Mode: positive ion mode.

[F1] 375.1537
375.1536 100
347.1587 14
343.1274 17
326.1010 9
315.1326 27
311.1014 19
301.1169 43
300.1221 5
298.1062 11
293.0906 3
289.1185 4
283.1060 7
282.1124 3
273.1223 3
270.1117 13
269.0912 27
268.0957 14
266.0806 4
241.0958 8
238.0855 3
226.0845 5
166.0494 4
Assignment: Ion C19H23N2O6+, likely [M+H]+ of C19H22N2O6; structure open. (p = 0.91). Elutes at 5.7 min.
Peak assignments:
  375.1536: precursor
  347.1587: C18H23N2O5+ (loss of CO)
  343.1274: C18H19N2O5+ (loss of CH4O)
  326.1010: C18H16NO5+ (loss of CH7NO)
  315.1326: C17H19N2O4+ (loss of C2H4O2)
  311.1014: C17H15N2O4+ (loss of C2H8O2)
  301.1169: C16H17N2O4+ (loss of C3H6O2)
  300.1221: C17H18NO4+ (loss of C2H5NO2)
  298.1062: C17H16NO4+ (loss of C2H7NO2)
  293.0906: C17H13N2O3+ (loss of C2H10O3)
  283.1060: C16H15N2O3+ (loss of C3H8O3)
  282.1124: C17H16NO3+ (loss of C2H7NO3)
  273.1223: C15H17N2O3+
  270.1117: C16H16NO3+
  269.0912: C15H13N2O3+
  268.0957: C16H14NO3+
  266.0806: C16H12NO3+
  241.0958: C14H13N2O2+
  238.0855: C15H12NO2+
  226.0845: C14H12NO2+
  166.0494: C8H8NO3+

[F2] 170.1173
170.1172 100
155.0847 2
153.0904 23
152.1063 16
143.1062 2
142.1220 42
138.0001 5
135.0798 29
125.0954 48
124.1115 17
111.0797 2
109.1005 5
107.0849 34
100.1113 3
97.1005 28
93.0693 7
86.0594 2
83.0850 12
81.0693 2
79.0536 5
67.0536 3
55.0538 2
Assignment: Ion formula C9H16NO2+; adduct and structure open. (p = 1.00). Elutes at 5.1 min.
Peak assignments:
  170.1172: precursor
  153.0904: C9H13O2+ (loss of NH3)
  152.1063: C9H14NO+ (loss of H2O)
  143.1062: C8H15O2+ (loss of HCN)
  142.1220: C8H16NO+ (loss of CO)
  135.0798: C9H11O+ (loss of H2O + NH3)
  125.0954: C8H13O+ (loss of CH3NO)
  124.1115: C8H14N+ (loss of CH2O2)
  109.1005: C8H13+ (loss of CH3NO2)
  107.0849: C8H11+ (loss of CH5NO2)
  100.1113: C6H14N+ (loss of C3H2O2)
  97.1005: C7H13+ (loss of C2H3NO2)
  93.0693: C7H9+ (loss of C2H7NO2)
  86.0594: C4H8NO+ (loss of C5H8O)
  83.0850: C6H11+ (loss of C3H5NO2)
  81.0693: C6H9+ (loss of C3H7NO2)
  79.0536: C6H7+ (loss of C3H9NO2)
  67.0536: C5H7+
  55.0538: C4H7+

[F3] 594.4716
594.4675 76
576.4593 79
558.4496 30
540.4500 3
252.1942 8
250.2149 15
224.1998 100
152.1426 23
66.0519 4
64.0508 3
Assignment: Ion formula C35H64NO6+; adduct and structure open. (p = 0.99). Elutes at 8.6 min.
Peak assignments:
  594.4675: precursor
  576.4593: C35H62NO5+ (loss of H2O)
  558.4496: C35H60NO4+ (loss of 2 H2O)
  252.1942: C15H26NO2+
  250.2149: C16H28NO+
  224.1998: C14H26NO+
  152.1426: C10H18N+

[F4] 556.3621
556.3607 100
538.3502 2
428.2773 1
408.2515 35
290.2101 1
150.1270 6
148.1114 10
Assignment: Level 4: C33H50NO6+. Elutes at 6.3 min.
Peak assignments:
  556.3607: precursor
  538.3502: C33H48NO5+ (loss of H2O)
  408.2515: C26H34NO3+
  150.1270: C10H16N+
  148.1114: C10H14N+

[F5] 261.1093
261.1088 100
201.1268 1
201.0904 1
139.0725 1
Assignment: Ion formula C13H18NaO4+; adduct and structure open. (p = 0.97). Elutes at 6.9 min.
Peak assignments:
  261.1088: precursor
  201.0904: C13H13O2+ (loss of H5NaO2)
  139.0725: C6H12NaO2+

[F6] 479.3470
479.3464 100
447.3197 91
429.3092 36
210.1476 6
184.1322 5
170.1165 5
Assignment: Ion C27H47N2O5+, likely [M+H]+ of C27H46N2O5; structure open. (p = 0.94). Elutes at 5.9 min.
Peak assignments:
  479.3464: precursor
  447.3197: C26H43N2O4+ (loss of CH4O)
  429.3092: C26H41N2O3+ (loss of CH6O2)
  210.1476: C12H20NO2+
  184.1322: C10H18NO2+
  170.1165: C9H16NO2+

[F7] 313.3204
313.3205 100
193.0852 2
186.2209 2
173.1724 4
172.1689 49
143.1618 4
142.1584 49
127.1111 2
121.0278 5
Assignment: Ion C19H41N2O+, likely [M+H]+ of C19H40N2O; structure open. Class: Carboxylic acids and derivatives. (p = 0.98). Elutes at 8.3 min.
Possible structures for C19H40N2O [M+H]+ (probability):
  CCCCCCCCNCCC(=O)NCCCCCCCC (in silico), p=10%
  not listed, p=90%
Peak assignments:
  313.3205: precursor
  172.1689: C10H22NO+
  142.1584: C9H20N+

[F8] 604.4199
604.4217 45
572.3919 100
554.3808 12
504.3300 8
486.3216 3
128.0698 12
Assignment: Ion formula C35H58NO7+; adduct and structure open. (p = 0.97). Elutes at 8.4 min.
Peak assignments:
  604.4217: precursor
  572.3919: C34H54NO6+ (loss of CH4O)
  554.3808: C34H52NO5+ (loss of CH6O2)
  504.3300: C29H46NO6+
  128.0698: C6H10NO2+

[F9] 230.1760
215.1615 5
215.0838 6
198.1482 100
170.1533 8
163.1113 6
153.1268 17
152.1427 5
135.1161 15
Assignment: Ion C12H24NO3+, likely [M+H]+ of C12H23NO3; structure open. Class: Fatty Acyls. (p = 0.96). Elutes at 6.7 min.
Peak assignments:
  198.1482: C11H20NO2+ (loss of CH4O)
  170.1533: C10H20NO+ (loss of C2H4O2)
  163.1113: C11H15O+ (loss of CH9NO2)
  153.1268: C10H17O+ (loss of C2H7NO2)
  152.1427: C10H18N+ (loss of C2H6O3)
  135.1161: C10H15+ (loss of C2H9NO3)

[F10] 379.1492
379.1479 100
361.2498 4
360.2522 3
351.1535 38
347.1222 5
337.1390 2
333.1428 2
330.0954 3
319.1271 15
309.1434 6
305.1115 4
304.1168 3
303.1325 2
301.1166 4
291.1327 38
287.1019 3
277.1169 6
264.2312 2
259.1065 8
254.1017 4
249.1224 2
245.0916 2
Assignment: Ion formula probably C18H23N2O7+. (p = 0.82). Elutes at 5.4 min.
Peak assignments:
  379.1479: precursor
  351.1535: C17H23N2O6+ (loss of CO)
  347.1222: C17H19N2O6+ (loss of CH4O)
  337.1390: C16H21N2O6+ (loss of C2H2O)
  333.1428: C17H21N2O5+ (loss of CH2O2)
  330.0954: C17H16NO6+ (loss of CH7NO)
  319.1271: C16H19N2O5+ (loss of C2H4O2)
  309.1434: C15H21N2O5+ (loss of C3H2O2)
  305.1115: C15H17N2O5+ (loss of C3H6O2)
  304.1168: C16H18NO5+ (loss of C2H5NO2)
  303.1325: C16H19N2O4+ (loss of C2H4O3)
  301.1166: C16H17N2O4+ (loss of C2H6O3)
  291.1327: C15H19N2O4+ (loss of C3H4O3)
  287.1019: C15H15N2O4+ (loss of C3H8O3)
  277.1169: C14H17N2O4+
  259.1065: C14H15N2O3+
  254.1017: C12H16NO5+
  249.1224: C13H17N2O3+
  245.0916: C13H13N2O3+

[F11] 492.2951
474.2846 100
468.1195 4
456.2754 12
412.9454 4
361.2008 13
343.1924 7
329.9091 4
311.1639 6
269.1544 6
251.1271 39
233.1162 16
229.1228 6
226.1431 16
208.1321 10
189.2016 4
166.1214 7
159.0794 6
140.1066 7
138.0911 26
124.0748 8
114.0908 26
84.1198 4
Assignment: Ion formula C27H42NO7+; adduct and structure open. (p = 0.99). Elutes at 5.1 min.
Peak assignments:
  474.2846: C27H40NO6+ (loss of H2O)
  361.2008: C21H29O5+
  251.1271: C14H19O4+
  233.1162: C14H17O3+
  226.1431: C12H20NO3+
  208.1321: C12H18NO2+
  166.1214: C10H16NO+
  159.0794: C11H11O+
  140.1066: C8H14NO+
  138.0911: C8H12NO+
  124.0748: C7H10NO+
  114.0908: C6H12NO+

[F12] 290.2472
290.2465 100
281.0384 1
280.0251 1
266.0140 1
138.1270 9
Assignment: Ion formula C19H32NO+; adduct and structure open. (p = 0.98). Elutes at 6.2 min.
Peak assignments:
  290.2465: precursor
  138.1270: C9H16N+

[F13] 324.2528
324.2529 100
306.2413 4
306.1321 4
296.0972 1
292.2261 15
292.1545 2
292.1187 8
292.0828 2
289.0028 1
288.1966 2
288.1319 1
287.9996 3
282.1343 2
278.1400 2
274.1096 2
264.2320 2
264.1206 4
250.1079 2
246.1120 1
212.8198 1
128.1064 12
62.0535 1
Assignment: Ion formula C19H34NO3+; adduct and structure open. (p = 0.98). Elutes at 5.1 min.
Possible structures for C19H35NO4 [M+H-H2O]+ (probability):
  2-(3-hydroxyoctyl)-5-oxo-1-pyrrolidineheptanoic acid, CCCCCC(O)CCC1CCC(=O)N1CCCCCCC(=O)O, p=10%
  not listed, p=90%
Peak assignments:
  324.2529: precursor
  306.2413: C19H32NO2+ (loss of H2O)
  292.2261: C18H30NO2+ (loss of CH4O)
  264.2320: C17H30NO+ (loss of C2H4O2)
  128.1064: C7H14NO+

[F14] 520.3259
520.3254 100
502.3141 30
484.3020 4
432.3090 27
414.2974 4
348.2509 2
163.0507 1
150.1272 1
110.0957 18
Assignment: Ion formula C29H46NO7+; adduct and structure open. (p = 0.99). Elutes at 6.7 min.
Peak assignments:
  520.3254: precursor
  502.3141: C29H44NO6+ (loss of H2O)
  484.3020: C29H42NO5+ (loss of 2 H2O)
  432.3090: C26H42NO4+ (loss of C3H4O3)
  414.2974: C26H40NO3+
  348.2509: C21H34NO3+
  110.0957: C7H12N+

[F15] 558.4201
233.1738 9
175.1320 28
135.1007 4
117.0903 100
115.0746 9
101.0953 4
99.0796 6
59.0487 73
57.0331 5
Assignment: [M+NH4]+ of C27H56O10: PPG (9), CC(O)COC(C)COC(C)COC(C)COC(C)COC(C)COC(C)COC(C)COC(C)CO. Class: Organooxygen compounds. (p = 0.94). Elutes at 7.9 min.
Possible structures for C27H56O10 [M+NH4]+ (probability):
  PPG (9), CC(O)COC(C)COC(C)COC(C)COC(C)COC(C)COC(C)COC(C)COC(C)CO, p=94%
  not listed, p=6%
Peak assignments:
  233.1738: C12H25O4+
  175.1320: C9H19O3+
  135.1007: C6H15O3+
  117.0903: C6H13O2+
  115.0746: C6H11O2+
  99.0796: C6H11O+
  59.0487: C3H7O+
  57.0331: C3H5O+

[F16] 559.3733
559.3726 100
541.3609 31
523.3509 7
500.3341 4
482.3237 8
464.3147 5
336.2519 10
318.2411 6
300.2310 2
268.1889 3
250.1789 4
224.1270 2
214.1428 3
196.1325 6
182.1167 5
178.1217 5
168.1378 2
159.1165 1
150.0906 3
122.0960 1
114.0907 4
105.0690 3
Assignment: Ion formula C32H51N2O6+; adduct and structure open. (p = 0.98). Elutes at 6.7 min.
Peak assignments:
  559.3726: precursor
  541.3609: C32H49N2O5+ (loss of H2O)
  523.3509: C32H47N2O4+ (loss of 2 H2O)
  500.3341: C30H46NO5+ (loss of C2H5NO)
  482.3237: C30H44NO4+ (loss of C2H7NO2)
  464.3147: C30H42NO3+ (loss of C2H9NO3)
  336.2519: C20H34NO3+
  318.2411: C20H32NO2+
  300.2310: C20H30NO+
  268.1889: C15H26NO3+
  250.1789: C15H24NO2+
  224.1270: C12H18NO3+
  214.1428: C11H20NO3+
  196.1325: C11H18NO2+
  182.1167: C10H16NO2+
  178.1217: C11H16NO+
  168.1378: C10H18NO+
  150.0906: C9H12NO+
  114.0907: C6H12NO+
  105.0690: C8H9+

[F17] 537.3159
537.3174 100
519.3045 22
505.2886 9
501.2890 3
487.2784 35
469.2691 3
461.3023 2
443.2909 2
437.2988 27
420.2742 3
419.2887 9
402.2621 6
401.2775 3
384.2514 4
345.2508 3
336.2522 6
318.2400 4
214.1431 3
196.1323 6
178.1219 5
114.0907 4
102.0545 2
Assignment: Ion formula probably C28H45N2O8+. (p = 0.79). Elutes at 5.5 min.
Peak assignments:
  537.3174: precursor
  519.3045: C28H43N2O7+ (loss of H2O)
  505.2886: C27H41N2O7+ (loss of CH4O)
  487.2784: C27H39N2O6+ (loss of CH6O2)
  469.2691: C27H37N2O5+ (loss of CH8O3)
  437.2988: C24H41N2O5+
  420.2742: C24H38NO5+
  419.2887: C24H39N2O4+
  402.2621: C24H36NO4+
  401.2775: C24H37N2O3+
  384.2514: C24H34NO3+
  336.2522: C20H34NO3+
  214.1431: C11H20NO3+
  196.1323: C11H18NO2+
  178.1219: C11H16NO+
  114.0907: C6H12NO+
  102.0545: C4H8NO2+

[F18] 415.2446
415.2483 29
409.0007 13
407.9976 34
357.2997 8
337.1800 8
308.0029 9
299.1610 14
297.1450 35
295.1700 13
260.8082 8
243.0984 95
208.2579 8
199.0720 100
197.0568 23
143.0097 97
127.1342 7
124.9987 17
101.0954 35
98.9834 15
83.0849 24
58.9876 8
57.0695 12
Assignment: [M+H]+ of C18H39O8P; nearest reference CCCCOCCOP(=O)(OCCOCCCC)OCCOCCC(C)O, or a close isomer. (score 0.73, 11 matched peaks). Elutes at 8.2 min.
Peak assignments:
  415.2483: precursor
  299.1610: C12H28O6P+
  297.1450: C12H26O6P+
  243.0984: C8H20O6P+
  199.0720: C6H16O5P+
  197.0568: C6H14O5P+
  143.0097: C2H8O5P+
  124.9987: C2H6O4P+
  101.0954: C6H13O+
  98.9834: H4O4P+
  83.0849: C6H11+
  57.0695: C4H9+

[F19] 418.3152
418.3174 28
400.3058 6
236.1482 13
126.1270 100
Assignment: Ion formula probably C22H44NO6+. (p = 0.61). Elutes at 8.4 min.
Peak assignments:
  418.3174: precursor
  236.1482: C10H22NO5+
  126.1270: C8H16N+

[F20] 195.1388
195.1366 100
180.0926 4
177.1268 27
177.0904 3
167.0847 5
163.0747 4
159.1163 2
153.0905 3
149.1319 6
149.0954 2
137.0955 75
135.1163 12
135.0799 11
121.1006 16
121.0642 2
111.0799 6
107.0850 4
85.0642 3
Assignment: Ion formula C12H19O2+; adduct and structure open. (p = 0.92). Elutes at 6.2 min.
Peak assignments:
  195.1366: precursor
  177.1268: C12H17O+ (loss of H2O)
  149.1319: C11H17+ (loss of CH2O2)
  137.0955: C9H13O+ (loss of C3H6O)
  135.1163: C10H15+ (loss of C2H4O2)
  135.0799: C9H11O+ (loss of C3H8O)
  121.1006: C9H13+ (loss of C3H6O2)
  111.0799: C7H11O+ (loss of C5H8O)
  107.0850: C8H11+ (loss of C4H8O2)

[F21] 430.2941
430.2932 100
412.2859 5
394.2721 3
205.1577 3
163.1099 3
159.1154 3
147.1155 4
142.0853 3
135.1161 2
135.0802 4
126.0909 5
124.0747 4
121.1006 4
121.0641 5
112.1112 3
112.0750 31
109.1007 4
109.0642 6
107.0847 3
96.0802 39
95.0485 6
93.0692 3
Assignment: Ion formula C26H40NO4+; adduct and structure open. (p = 1.00). Elutes at 7.2 min.
Peak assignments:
  430.2932: precursor
  394.2721: C26H36NO2+ (loss of 2 H2O)
  205.1577: C14H21O+
  159.1154: C12H15+
  147.1155: C11H15+
  142.0853: C7H12NO2+
  135.1161: C10H15+
  135.0802: C9H11O+
  126.0909: C7H12NO+
  124.0747: C7H10NO+
  121.1006: C9H13+
  121.0641: C8H9O+
  112.1112: C7H14N+
  112.0750: C6H10NO+
  109.1007: C8H13+
  109.0642: C7H9O+
  107.0847: C8H11+
  96.0802: C6H10N+
  95.0485: C6H7O+
  93.0692: C7H9+

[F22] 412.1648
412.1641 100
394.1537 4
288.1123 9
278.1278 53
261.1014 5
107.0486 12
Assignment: C25H21N3O3, seen as [M+H]+. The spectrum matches Coelenteramide, O=C(Cc1ccc(O)cc1)Nc1ncc(-c2ccc(O)cc2)nc1Cc1ccccc1 (MSI level 2). Compound class: Benzene and substituted derivatives. Elutes at 7.1 min.
Peak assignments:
  412.1641: precursor
  394.1537: C25H20N3O2+ (loss of H2O)
  288.1123: C18H14N3O+
  278.1278: C17H16N3O+ from *Nc1ncc(-c2ccc(O)cc2)nc1Cc1ccccc1
  261.1014: C17H13N2O+ from *c1ncc(-c2ccc(O)cc2)nc1Cc1ccccc1
  107.0486: C7H7O+ hydroxybenzyl

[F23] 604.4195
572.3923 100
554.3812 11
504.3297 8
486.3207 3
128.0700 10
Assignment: Ion formula C35H58NO7+; adduct and structure open. (p = 0.97). Elutes at 7.8 min.
Peak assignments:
  572.3923: C34H54NO6+ (loss of CH4O)
  554.3812: C34H52NO5+ (loss of CH6O2)
  504.3297: C29H46NO6+
  128.0700: C6H10NO2+

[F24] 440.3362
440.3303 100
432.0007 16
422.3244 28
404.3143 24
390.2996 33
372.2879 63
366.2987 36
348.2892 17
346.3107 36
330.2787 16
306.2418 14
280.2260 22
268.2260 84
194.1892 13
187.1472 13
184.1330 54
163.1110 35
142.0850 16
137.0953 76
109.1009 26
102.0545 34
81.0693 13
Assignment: Ion formula C25H46NO5+; adduct and structure open. (p = 0.99). Elutes at 6.7 min.
Peak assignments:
  440.3303: precursor
  422.3244: C25H44NO4+ (loss of H2O)
  404.3143: C25H42NO3+ (loss of 2 H2O)
  390.2996: C24H40NO3+ (loss of CH6O2)
  372.2879: C24H38NO2+ (loss of CH8O3)
  366.2987: C22H40NO3+ (loss of C3H6O2)
  348.2892: C22H38NO2+ (loss of C3H8O3)
  330.2787: C22H36NO+
  306.2418: C19H32NO2+
  280.2260: C17H30NO2+
  268.2260: C16H30NO2+
  194.1892: C13H24N+
  187.1472: C14H19+
  184.1330: C10H18NO2+
  163.1110: C11H15O+
  142.0850: C7H12NO2+
  137.0953: C9H13O+
  109.1009: C8H13+
  102.0545: C4H8NO2+
  81.0693: C6H9+

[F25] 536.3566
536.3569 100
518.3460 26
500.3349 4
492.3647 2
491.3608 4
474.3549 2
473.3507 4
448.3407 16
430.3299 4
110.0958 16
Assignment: Formula only (level 4): C30H49NO7, [M+H]+. Elutes at 6.6 min.
Peak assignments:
  536.3569: precursor
  518.3460: C30H48NO6+ (loss of H2O)
  500.3349: C30H46NO5+ (loss of 2 H2O)
  492.3647: C29H50NO5+ (loss of CO2)
  474.3549: C29H48NO4+ (loss of CH2O3)
  448.3407: C27H46NO4+ (loss of C3H4O3)
  430.3299: C27H44NO3+
  110.0958: C7H12N+

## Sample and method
MS platform: LTQ Orbitrap Elite
Run type: standard
Method: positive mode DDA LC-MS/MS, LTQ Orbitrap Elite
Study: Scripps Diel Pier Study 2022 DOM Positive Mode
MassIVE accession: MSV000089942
